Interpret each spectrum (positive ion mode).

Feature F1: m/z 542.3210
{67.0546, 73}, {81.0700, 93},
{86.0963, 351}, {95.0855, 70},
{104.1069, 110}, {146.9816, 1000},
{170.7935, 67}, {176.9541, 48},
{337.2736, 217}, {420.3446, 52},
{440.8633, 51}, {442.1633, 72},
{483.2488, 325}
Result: C26H50NNaO7P+; most likely C26H50NO7P as [M+Na]+. No structure assigned. Retention time: 355 s.
Annotated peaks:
m/z 67.0546 C5H7+
m/z 81.0700 C6H9+
m/z 86.0963 C5H12N+
m/z 95.0855 C7H11+
m/z 104.1069 C5H14NO+
m/z 146.9816 C2H5NaO4P+
m/z 337.2736 C21H37O3+
m/z 420.3446 C24H47NNaO3+
m/z 483.2488 C23H41NaO7P+ (loss of C3H9N)

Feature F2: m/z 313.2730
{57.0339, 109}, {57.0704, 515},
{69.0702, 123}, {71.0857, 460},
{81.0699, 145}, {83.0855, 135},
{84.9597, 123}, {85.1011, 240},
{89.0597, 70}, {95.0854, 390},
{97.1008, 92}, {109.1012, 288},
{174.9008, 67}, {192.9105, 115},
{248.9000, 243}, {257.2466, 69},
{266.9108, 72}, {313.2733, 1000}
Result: The ion is C19H37O3+. Possibly formed in the source. Retention time: 364 s.
Annotated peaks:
m/z 57.0339 C3H5O+
m/z 57.0704 C4H9+
m/z 69.0702 C5H9+
m/z 71.0857 C5H11+
m/z 81.0699 C6H9+
m/z 83.0855 C6H11+
m/z 85.1011 C6H13+
m/z 95.0854 C7H11+
m/z 97.1008 C7H13+
m/z 109.1012 C8H13+
m/z 257.2466 C16H33O2+ (loss of C3H4O)
m/z 313.2733 C19H37O3+ precursor

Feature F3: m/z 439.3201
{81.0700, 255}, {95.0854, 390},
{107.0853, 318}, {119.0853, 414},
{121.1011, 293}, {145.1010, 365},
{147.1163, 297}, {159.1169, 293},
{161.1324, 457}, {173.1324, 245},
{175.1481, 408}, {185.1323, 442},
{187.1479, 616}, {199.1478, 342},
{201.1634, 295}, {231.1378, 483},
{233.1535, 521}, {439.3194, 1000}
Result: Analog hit: 3-Hydroxy-11-ursen-28,13-olide | CC1CCC23CCC4(C)C5(C)CCC6C(C)(C)C(O)CCC6(C)C5C=CC4(OC2=O)C3C1C | [M+H-H2O]+ | delta +1.9793 | +O -CH2. Ion formula C29H43O3+. Treat the relationship as a lead only. Retention time: 366 s.
Annotated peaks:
m/z 81.0700 C6H9+
m/z 95.0854 C7H11+
m/z 107.0853 C8H11+
m/z 119.0853 C9H11+
m/z 121.1011 C9H13+
m/z 145.1010 C11H13+
m/z 147.1163 C11H15+
m/z 159.1169 C12H15+
m/z 161.1324 C12H17+
m/z 173.1324 C13H17+
m/z 175.1481 C13H19+
m/z 185.1323 C14H17+
m/z 187.1479 C14H19+
m/z 199.1478 C15H19+
m/z 201.1634 C15H21+
m/z 231.1378 C15H19O2+
m/z 439.3194 C29H43O3+ precursor

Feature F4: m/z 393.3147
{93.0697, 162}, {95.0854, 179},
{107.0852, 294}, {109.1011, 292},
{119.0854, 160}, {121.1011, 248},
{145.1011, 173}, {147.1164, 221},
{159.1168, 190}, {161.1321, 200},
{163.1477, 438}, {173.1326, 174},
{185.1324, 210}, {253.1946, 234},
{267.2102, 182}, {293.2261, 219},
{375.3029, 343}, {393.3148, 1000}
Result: The ion is C28H41O+. Retention time: 367 s.
Annotated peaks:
m/z 93.0697 C7H9+
m/z 95.0854 C7H11+
m/z 107.0852 C8H11+
m/z 109.1011 C8H13+
m/z 119.0854 C9H11+
m/z 121.1011 C9H13+
m/z 145.1011 C11H13+
m/z 147.1164 C11H15+
m/z 159.1168 C12H15+
m/z 161.1321 C12H17+
m/z 163.1477 C12H19+
m/z 173.1326 C13H17+
m/z 185.1324 C14H17+
m/z 253.1946 C19H25+
m/z 267.2102 C20H27+
m/z 293.2261 C22H29+
m/z 375.3029 C28H39+ (loss of H2O)
m/z 393.3148 C28H41O+ precursor

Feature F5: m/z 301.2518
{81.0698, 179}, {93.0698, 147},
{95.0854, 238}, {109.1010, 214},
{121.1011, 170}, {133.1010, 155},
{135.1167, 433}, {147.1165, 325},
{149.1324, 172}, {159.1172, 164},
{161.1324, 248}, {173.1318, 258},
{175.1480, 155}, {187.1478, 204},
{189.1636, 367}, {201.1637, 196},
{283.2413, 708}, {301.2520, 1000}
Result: The ion is C21H33O+. Retention time: 370 s.
Annotated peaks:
m/z 81.0698 C6H9+
m/z 93.0698 C7H9+
m/z 95.0854 C7H11+
m/z 109.1010 C8H13+
m/z 121.1011 C9H13+
m/z 133.1010 C10H13+
m/z 135.1167 C10H15+
m/z 147.1165 C11H15+
m/z 149.1324 C11H17+
m/z 159.1172 C12H15+
m/z 161.1324 C12H17+
m/z 173.1318 C13H17+
m/z 175.1480 C13H19+
m/z 187.1478 C14H19+
m/z 189.1636 C14H21+
m/z 201.1637 C15H21+
m/z 283.2413 C21H31+ (loss of H2O)
m/z 301.2520 C21H33O+ precursor

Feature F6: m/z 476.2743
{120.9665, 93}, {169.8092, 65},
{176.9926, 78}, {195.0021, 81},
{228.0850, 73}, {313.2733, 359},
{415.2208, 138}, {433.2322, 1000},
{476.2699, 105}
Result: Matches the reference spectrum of LPE 16:0: C21H44NO7P, ion [M+Na]+. The spectrum gives chain length, not branching or attachment site. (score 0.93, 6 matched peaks). Retention time: 372 s.
Annotated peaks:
m/z 176.9926 C3H7NaO5P+
m/z 195.0021 C3H9NaO6P+
m/z 313.2733 C19H37O3+
m/z 415.2208 C19H37NaO6P+ (loss of C2H7NO)
m/z 433.2322 C19H39NaO7P+ (loss of C2H5N)
m/z 476.2699 C21H44NNaO7P+ precursor

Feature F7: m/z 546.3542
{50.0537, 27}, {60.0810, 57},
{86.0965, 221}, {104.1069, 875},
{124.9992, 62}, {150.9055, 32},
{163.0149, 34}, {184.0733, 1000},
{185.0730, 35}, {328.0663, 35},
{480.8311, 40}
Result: [M+H]+ of LPC 20:3, C28H52NO7P (rule-based lipid annotation). The chain is known only by its carbons and double bonds. Retention time: 375 s.
Annotated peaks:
m/z 60.0810 C3H10N+
m/z 86.0965 C5H12N+
m/z 104.1069 C5H14NO+
m/z 124.9992 C2H6O4P+
m/z 184.0733 C5H15NO4P+

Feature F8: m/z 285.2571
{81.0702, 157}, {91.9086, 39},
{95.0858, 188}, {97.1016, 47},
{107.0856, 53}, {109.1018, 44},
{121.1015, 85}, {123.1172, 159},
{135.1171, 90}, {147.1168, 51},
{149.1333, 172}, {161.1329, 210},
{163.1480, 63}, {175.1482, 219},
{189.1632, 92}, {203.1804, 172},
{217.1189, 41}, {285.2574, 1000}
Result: The ion is C21H33+. Likely class: Steroids and steroid derivatives. Retention time: 379 s.
Annotated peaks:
m/z 81.0702 C6H9+
m/z 95.0858 C7H11+
m/z 97.1016 C7H13+
m/z 107.0856 C8H11+
m/z 109.1018 C8H13+
m/z 121.1015 C9H13+
m/z 123.1172 C9H15+
m/z 135.1171 C10H15+
m/z 147.1168 C11H15+
m/z 149.1333 C11H17+
m/z 161.1329 C12H17+
m/z 163.1480 C12H19+
m/z 175.1482 C13H19+
m/z 189.1632 C14H21+ (loss of C7H12)
m/z 285.2574 C21H33+ precursor
Chance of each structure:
pregnanediol, CC(O)C1CCC2C3CCC4CC(O)CCC4(C)C3CCC12C as [M+H-2H2O]+: 0.46
5alpha-pregnene-3beta-ol, C=CC1CCC2C3CCC4CC(O)CCC4(C)C3CCC12C as [M+H-H2O]+: 0.04
not listed: 0.50

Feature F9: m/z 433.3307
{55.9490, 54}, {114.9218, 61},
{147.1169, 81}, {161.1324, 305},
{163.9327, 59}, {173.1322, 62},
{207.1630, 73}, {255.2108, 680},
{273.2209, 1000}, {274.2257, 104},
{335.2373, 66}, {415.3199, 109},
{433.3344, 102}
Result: The ion is C27H45O4+. Retention time: 380 s.
Annotated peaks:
m/z 147.1169 C11H15+
m/z 161.1324 C12H17+
m/z 173.1322 C13H17+
m/z 255.2108 C19H27+
m/z 273.2209 C19H29O+
m/z 335.2373 C24H31O+ (loss of C3H14O3)
m/z 415.3199 C27H43O3+ (loss of H2O)
m/z 433.3344 C27H45O4+ precursor

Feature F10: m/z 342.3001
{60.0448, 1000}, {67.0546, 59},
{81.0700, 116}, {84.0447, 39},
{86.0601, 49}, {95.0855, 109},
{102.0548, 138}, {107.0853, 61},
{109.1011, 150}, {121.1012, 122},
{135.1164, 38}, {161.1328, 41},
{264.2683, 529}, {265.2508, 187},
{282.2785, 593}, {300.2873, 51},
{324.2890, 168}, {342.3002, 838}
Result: The ion is C20H40NO3+. Retention time: 382 s.
Annotated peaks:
m/z 60.0448 C2H6NO+
m/z 67.0546 C5H7+
m/z 81.0700 C6H9+
m/z 86.0601 C4H8NO+
m/z 95.0855 C7H11+
m/z 102.0548 C4H8NO2+
m/z 107.0853 C8H11+
m/z 109.1011 C8H13+
m/z 121.1012 C9H13+
m/z 161.1328 C12H17+
m/z 264.2683 C18H34N+ (loss of C2H6O3)
m/z 282.2785 C18H36NO+ (loss of C2H4O2)
m/z 324.2890 C20H38NO2+ (loss of H2O)
m/z 342.3002 C20H40NO3+ precursor

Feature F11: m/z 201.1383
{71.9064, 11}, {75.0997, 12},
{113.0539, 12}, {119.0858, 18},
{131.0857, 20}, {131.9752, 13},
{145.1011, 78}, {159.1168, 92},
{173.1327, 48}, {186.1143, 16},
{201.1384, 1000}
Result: C13H17N2+; most likely C13H16N2 as [M+H]+. No structure assigned. Retention time: 386 s.
Annotated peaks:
m/z 119.0858 C9H11+ (loss of C4H6N2)
m/z 131.0857 C10H11+ (loss of C3H6N2)
m/z 145.1011 C11H13+ (loss of C2H4N2)
m/z 159.1168 C12H15+ (loss of CH2N2)
m/z 186.1143 C12H14N2+•
m/z 201.1384 C13H17N2+ precursor

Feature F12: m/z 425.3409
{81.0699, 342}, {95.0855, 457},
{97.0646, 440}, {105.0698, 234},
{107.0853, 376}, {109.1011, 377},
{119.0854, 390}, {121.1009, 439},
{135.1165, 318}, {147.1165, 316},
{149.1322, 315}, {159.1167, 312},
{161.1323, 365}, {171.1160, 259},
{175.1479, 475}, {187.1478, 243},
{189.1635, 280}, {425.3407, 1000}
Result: The ion is C29H45O2+. Retention time: 387 s.
Annotated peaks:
m/z 81.0699 C6H9+
m/z 95.0855 C7H11+
m/z 97.0646 C6H9O+
m/z 105.0698 C8H9+
m/z 107.0853 C8H11+
m/z 109.1011 C8H13+
m/z 119.0854 C9H11+
m/z 121.1009 C9H13+
m/z 135.1165 C10H15+
m/z 147.1165 C11H15+
m/z 149.1322 C11H17+
m/z 159.1167 C12H15+
m/z 161.1323 C12H17+
m/z 171.1160 C13H15+
m/z 175.1479 C13H19+
m/z 187.1478 C14H19+
m/z 189.1635 C14H21+
m/z 425.3407 C29H45O2+ precursor

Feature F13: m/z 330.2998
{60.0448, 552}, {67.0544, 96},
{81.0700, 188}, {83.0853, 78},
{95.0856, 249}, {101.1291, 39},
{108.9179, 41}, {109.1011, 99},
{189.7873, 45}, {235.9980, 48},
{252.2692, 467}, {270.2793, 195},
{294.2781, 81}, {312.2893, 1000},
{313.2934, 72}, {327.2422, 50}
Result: C19H40NO3+; most likely C19H39NO3 as [M+H]+. No structure assigned. Likely class: Sphingolipids. Retention time: 398 s.
Annotated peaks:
m/z 60.0448 C2H6NO+
m/z 67.0544 C5H7+
m/z 81.0700 C6H9+
m/z 83.0853 C6H11+
m/z 95.0856 C7H11+
m/z 109.1011 C8H13+
m/z 252.2692 C17H34N+ (loss of C2H6O3)
m/z 270.2793 C17H36NO+ (loss of C2H4O2)
m/z 294.2781 C19H36NO+ (loss of 2 H2O)
m/z 312.2893 C19H38NO2+ (loss of H2O)

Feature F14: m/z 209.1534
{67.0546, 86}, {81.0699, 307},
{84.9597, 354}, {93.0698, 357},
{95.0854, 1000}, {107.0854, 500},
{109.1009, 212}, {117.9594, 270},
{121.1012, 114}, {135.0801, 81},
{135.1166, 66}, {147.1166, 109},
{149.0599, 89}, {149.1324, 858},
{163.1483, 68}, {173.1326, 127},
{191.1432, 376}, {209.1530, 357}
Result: The ion is C13H21O2+. Retention time: 403 s.
Annotated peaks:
m/z 67.0546 C5H7+
m/z 81.0699 C6H9+
m/z 93.0698 C7H9+
m/z 95.0854 C7H11+
m/z 107.0854 C8H11+
m/z 109.1009 C8H13+
m/z 121.1012 C9H13+ (loss of C4H8O2)
m/z 135.0801 C9H11O+ (loss of C4H10O)
m/z 135.1166 C10H15+ (loss of C3H6O2)
m/z 147.1166 C11H15+ (loss of C2H6O2)
m/z 149.1324 C11H17+ (loss of C2H4O2)
m/z 163.1483 C12H19+ (loss of CH2O2)
m/z 173.1326 C13H17+ (loss of 2 H2O)
m/z 191.1432 C13H19O+ (loss of H2O)
m/z 209.1530 C13H21O2+ precursor

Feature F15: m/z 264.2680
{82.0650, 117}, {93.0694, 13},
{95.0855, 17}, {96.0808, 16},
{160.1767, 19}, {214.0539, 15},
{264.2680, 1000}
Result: The ion is C18H34N+. Retention time: 409 s.
Annotated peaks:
m/z 82.0650 C5H8N+
m/z 93.0694 C7H9+
m/z 95.0855 C7H11+
m/z 96.0808 C6H10N+
m/z 264.2680 C18H34N+ precursor

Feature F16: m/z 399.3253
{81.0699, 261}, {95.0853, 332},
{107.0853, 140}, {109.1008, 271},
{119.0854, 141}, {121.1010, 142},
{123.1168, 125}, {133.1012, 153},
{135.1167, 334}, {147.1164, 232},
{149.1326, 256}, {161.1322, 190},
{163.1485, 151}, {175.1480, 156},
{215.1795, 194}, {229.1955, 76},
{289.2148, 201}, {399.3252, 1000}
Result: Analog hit: ChenoDeoxyCholic acid | CC(CCC(=O)O)C1CCC2C3C(O)CC4CC(O)CCC4(C)C3CCC12C | [M+H-2H2O]+ | delta +42.0470 | +C3H6. That gives C27H43O2+. Treat the relationship as a lead only. Retention time: 409 s.
Annotated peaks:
m/z 81.0699 C6H9+
m/z 95.0853 C7H11+
m/z 107.0853 C8H11+
m/z 109.1008 C8H13+
m/z 119.0854 C9H11+
m/z 121.1010 C9H13+
m/z 123.1168 C9H15+
m/z 133.1012 C10H13+
m/z 135.1167 C10H15+
m/z 147.1164 C11H15+
m/z 149.1326 C11H17+
m/z 161.1322 C12H17+
m/z 163.1485 C12H19+
m/z 175.1480 C13H19+
m/z 215.1795 C16H23+
m/z 229.1955 C17H25+
m/z 289.2148 C19H29O2+
m/z 399.3252 C27H43O2+ precursor

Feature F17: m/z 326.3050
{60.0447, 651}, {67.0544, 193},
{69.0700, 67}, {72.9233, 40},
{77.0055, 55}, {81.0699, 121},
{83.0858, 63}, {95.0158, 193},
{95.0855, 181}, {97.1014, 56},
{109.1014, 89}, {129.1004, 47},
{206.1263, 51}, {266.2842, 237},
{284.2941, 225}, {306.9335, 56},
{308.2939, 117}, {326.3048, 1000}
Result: The ion is C20H40NO2+. Retention time: 417 s.
Annotated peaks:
m/z 60.0447 C2H6NO+
m/z 67.0544 C5H7+
m/z 69.0700 C5H9+
m/z 81.0699 C6H9+
m/z 83.0858 C6H11+
m/z 95.0855 C7H11+
m/z 97.1014 C7H13+
m/z 109.1014 C8H13+
m/z 266.2842 C18H36N+ (loss of C2H4O2)
m/z 284.2941 C18H38NO+ (loss of C2H2O)
m/z 308.2939 C20H38NO+ (loss of H2O)
m/z 326.3048 C20H40NO2+ precursor

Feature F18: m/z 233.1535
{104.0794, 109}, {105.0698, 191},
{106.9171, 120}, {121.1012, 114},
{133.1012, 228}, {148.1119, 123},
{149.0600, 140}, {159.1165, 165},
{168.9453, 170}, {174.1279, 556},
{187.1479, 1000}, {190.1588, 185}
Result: The ion is C15H21O2+. Retention time: 421 s.
Annotated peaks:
m/z 105.0698 C8H9+
m/z 121.1012 C9H13+
m/z 133.1012 C10H13+
m/z 149.0600 C9H9O2+ (loss of C6H12)
m/z 159.1165 C12H15+ (loss of C3H6O2)
m/z 187.1479 C14H19+ (loss of CH2O2)
Chance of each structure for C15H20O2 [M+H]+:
O=C(O)C12CC3C4CC5CC3C(C1)C(C5)C4C2: 0.08
O=C(O)C12CC3CC4C5CC(CC41)CC2C5C3: 0.05
not listed: 0.87

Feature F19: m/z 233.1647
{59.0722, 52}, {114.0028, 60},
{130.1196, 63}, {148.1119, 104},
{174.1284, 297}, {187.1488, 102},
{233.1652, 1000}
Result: The ion is C14H21N2O+. Retention time: 430 s.
Annotated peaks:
m/z 148.1119 C10H14N+ (loss of C4H7NO)
m/z 174.1284 C12H16N+ (loss of C2H5NO)
m/z 233.1652 C14H21N2O+ precursor

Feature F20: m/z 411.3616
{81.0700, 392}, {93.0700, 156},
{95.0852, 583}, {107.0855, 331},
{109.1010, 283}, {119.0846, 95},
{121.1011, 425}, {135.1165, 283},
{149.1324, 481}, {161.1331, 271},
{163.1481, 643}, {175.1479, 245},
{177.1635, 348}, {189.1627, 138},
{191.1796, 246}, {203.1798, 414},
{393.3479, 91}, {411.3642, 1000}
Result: The ion is C29H47O+. Retention time: 459 s.
Annotated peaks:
m/z 81.0700 C6H9+
m/z 93.0700 C7H9+
m/z 95.0852 C7H11+
m/z 107.0855 C8H11+
m/z 109.1010 C8H13+
m/z 119.0846 C9H11+
m/z 121.1011 C9H13+
m/z 135.1165 C10H15+
m/z 149.1324 C11H17+
m/z 161.1331 C12H17+
m/z 163.1481 C12H19+
m/z 175.1479 C13H19+
m/z 177.1635 C13H21+
m/z 189.1627 C14H21+
m/z 191.1796 C14H23+
m/z 203.1798 C15H23+
m/z 411.3642 C29H47O+ precursor

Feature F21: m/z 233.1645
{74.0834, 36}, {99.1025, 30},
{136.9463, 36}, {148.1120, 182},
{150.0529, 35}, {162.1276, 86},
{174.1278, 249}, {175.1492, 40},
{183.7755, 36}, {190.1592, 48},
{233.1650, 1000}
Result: The ion is C14H21N2O+. Retention time: 474 s.
Annotated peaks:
m/z 148.1120 C10H14N+ (loss of C4H7NO)
m/z 162.1276 C11H16N+ (loss of C3H5NO)
m/z 174.1278 C12H16N+ (loss of C2H5NO)
m/z 190.1592 C13H20N+ (loss of HNCO)
m/z 233.1650 C14H21N2O+ precursor

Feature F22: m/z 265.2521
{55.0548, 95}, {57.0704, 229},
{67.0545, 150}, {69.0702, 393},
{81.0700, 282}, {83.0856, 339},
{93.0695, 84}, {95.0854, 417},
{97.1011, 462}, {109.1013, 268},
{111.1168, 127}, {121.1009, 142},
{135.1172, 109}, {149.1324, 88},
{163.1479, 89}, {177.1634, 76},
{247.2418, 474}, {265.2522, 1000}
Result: The ion is C18H33O+. Retention time: 500 s.
Annotated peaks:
m/z 55.0548 C4H7+
m/z 57.0704 C4H9+
m/z 67.0545 C5H7+
m/z 69.0702 C5H9+
m/z 81.0700 C6H9+
m/z 83.0856 C6H11+
m/z 93.0695 C7H9+
m/z 95.0854 C7H11+
m/z 97.1011 C7H13+
m/z 109.1013 C8H13+
m/z 111.1168 C8H15+
m/z 121.1009 C9H13+
m/z 135.1172 C10H15+
m/z 149.1324 C11H17+
m/z 163.1479 C12H19+
m/z 177.1634 C13H21+ (loss of C5H12O)
m/z 247.2418 C18H31+ (loss of H2O)
m/z 265.2522 C18H33O+ precursor

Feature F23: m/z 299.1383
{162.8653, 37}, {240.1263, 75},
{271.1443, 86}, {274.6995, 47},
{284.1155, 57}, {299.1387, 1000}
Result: The ion is C17H19N2O3+. Retention time: 526 s.
Annotated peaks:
m/z 240.1263 C15H16N2O+•
m/z 271.1443 C16H19N2O2+ (loss of CO)
m/z 284.1155 C16H16N2O3+•
m/z 299.1387 C17H19N2O3+ precursor

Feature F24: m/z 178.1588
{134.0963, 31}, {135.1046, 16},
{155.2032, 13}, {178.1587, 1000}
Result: C12H20N+; most likely C12H19N as [M+H]+. No structure assigned. Retention time: 574 s.
Annotated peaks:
m/z 134.0963 C9H12N+ (loss of C3H8)
m/z 135.1046 C9H13N+•
m/z 178.1587 C12H20N+ precursor

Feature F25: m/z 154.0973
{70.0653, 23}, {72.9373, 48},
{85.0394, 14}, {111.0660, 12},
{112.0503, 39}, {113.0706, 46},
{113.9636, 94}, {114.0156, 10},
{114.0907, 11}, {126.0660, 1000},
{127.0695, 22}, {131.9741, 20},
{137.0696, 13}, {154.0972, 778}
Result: The ion is C7H12N3O+. Retention time: 702 s.
Annotated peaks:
m/z 113.0706 C5H9N2O+ (loss of C2H3N)
m/z 126.0660 C5H8N3O+ (loss of C2H4)
m/z 154.0972 C7H12N3O+ precursor

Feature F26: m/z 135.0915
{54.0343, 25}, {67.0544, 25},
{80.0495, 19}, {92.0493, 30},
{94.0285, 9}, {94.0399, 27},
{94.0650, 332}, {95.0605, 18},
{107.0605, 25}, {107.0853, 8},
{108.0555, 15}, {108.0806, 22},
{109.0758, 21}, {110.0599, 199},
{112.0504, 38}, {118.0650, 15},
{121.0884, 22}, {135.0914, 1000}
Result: The ion is C8H11N2+. Retention time: 704 s.
Annotated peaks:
m/z 54.0343 C3H4N+ (loss of C5H7N)
m/z 67.0544 C5H7+ (loss of C3H4N2)
m/z 80.0495 C5H6N+ (loss of C3H5N)
m/z 92.0493 C6H6N+ (loss of C2H5N)
m/z 94.0650 C6H8N+ (loss of C2H3N)
m/z 95.0605 C5H7N2+ (loss of C3H4)
m/z 107.0605 C6H7N2+ (loss of C2H4)
m/z 108.0806 C7H10N+ (loss of HCN)
m/z 109.0758 C6H9N2+ (loss of C2H2)
m/z 118.0650 C8H8N+ (loss of NH3)
m/z 135.0914 C8H11N2+ precursor

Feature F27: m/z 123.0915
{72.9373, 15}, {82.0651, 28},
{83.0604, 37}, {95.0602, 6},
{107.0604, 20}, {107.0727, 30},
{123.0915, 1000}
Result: The ion is C7H11N2+. Retention time: 707 s.
Annotated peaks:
m/z 82.0651 C5H8N+ (loss of C2H3N)
m/z 83.0604 C4H7N2+ (loss of C3H4)
m/z 95.0602 C5H7N2+ (loss of C2H4)
m/z 107.0604 C6H7N2+ (loss of CH4)
m/z 107.0727 C7H9N+•
m/z 123.0915 C7H11N2+ precursor

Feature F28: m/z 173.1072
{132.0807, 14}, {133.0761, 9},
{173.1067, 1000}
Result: The ion is C11H13N2+. Retention time: 707 s.
Annotated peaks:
m/z 132.0807 C9H10N+ (loss of C2H3N)
m/z 133.0761 C8H9N2+ (loss of C3H4)
m/z 173.1067 C11H13N2+ precursor

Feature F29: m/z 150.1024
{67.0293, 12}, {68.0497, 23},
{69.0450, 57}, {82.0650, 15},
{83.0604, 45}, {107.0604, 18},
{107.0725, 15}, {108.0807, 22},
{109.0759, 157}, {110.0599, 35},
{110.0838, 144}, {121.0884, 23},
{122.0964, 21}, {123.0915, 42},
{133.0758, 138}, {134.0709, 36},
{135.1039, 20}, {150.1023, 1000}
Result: The ion is C8H12N3+. Retention time: 709 s.
Annotated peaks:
m/z 67.0293 C3H3N2+ (loss of C5H9N)
m/z 68.0497 C4H6N+ (loss of C4H6N2)
m/z 69.0450 C3H5N2+ (loss of C5H7N)
m/z 82.0650 C5H8N+ (loss of C3H4N2)
m/z 83.0604 C4H7N2+ (loss of C4H5N)
m/z 107.0604 C6H7N2+ (loss of C2H5N)
m/z 108.0807 C7H10N+ (loss of CH2N2)
m/z 109.0759 C6H9N2+ (loss of C2H3N)
m/z 123.0915 C7H11N2+ (loss of HCN)
m/z 133.0758 C8H9N2+ (loss of NH3)
m/z 134.0709 C7H8N3+ (loss of CH4)
m/z 150.1023 C8H12N3+ precursor

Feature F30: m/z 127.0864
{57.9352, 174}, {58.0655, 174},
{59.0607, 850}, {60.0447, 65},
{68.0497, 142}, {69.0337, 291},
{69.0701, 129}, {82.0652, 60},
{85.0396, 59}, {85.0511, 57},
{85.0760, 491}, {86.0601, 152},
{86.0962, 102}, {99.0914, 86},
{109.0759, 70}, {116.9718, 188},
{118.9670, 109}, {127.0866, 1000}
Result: C6H11N2O+; most likely C6H10N2O as [M+H]+. No structure assigned. Retention time: 709 s.
Annotated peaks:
m/z 58.0655 C3H8N+ (loss of C3H3NO)
m/z 59.0607 C2H7N2+ (loss of C4H4O)
m/z 60.0447 C2H6NO+ (loss of C4H5N)
m/z 68.0497 C4H6N+ (loss of C2H5NO)
m/z 69.0337 C4H5O+ (loss of C2H6N2)
m/z 69.0701 C5H9+ (loss of CH2N2O)
m/z 82.0652 C5H8N+ (loss of CH3NO)
m/z 85.0396 C3H5N2O+ (loss of C3H6)
m/z 85.0760 C4H9N2+ (loss of C2H2O)
m/z 86.0601 C4H8NO+ (loss of C2H3N)
m/z 99.0914 C5H11N2+ (loss of CO)
m/z 109.0759 C6H9N2+ (loss of H2O)
m/z 127.0866 C6H11N2O+ precursor
Chance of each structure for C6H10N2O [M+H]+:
2,4-dimethyl-4,5-dihydro-1H-pyrimidin-6-one, CC1=NC(C)CC(=O)N1: 0.45
2-methyl-1,4,5,6-tetrahydro-1,3-diazepin-7-one, CC1=NCCCC(=O)N1: 0.06
not listed: 0.49

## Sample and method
Source: Rattus norvegicus
Mass spectrometer: Q Exactive
Preparation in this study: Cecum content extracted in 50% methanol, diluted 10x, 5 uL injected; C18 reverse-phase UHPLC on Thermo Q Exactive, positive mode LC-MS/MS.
Setting: site MI
Material: cecum
Extract: 50% MeOH
Method: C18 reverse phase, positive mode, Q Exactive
Data set: CMI - SEED - Cecum Metabolomics
